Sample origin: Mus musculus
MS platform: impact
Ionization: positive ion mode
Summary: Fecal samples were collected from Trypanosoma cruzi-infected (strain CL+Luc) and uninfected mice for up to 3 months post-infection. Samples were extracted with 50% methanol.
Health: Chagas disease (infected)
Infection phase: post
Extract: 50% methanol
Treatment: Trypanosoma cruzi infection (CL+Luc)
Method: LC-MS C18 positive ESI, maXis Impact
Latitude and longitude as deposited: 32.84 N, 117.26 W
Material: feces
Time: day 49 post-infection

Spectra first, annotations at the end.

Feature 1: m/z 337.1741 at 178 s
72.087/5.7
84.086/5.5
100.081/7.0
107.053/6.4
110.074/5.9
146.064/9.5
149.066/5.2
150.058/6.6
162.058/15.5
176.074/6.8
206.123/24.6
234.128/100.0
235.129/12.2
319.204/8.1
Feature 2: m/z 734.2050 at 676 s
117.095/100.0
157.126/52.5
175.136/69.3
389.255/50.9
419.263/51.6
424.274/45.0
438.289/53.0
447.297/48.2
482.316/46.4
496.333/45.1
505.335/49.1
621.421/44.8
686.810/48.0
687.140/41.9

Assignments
1 (337.1741): Ion formula C15H26N2NaO5+; adduct and structure open. This ion alone may not settle the call.
2 (734.2050): Formula C34H40BrF2N7O2 ([M+K]+), rings plus double bonds: 17. No structure assigned.
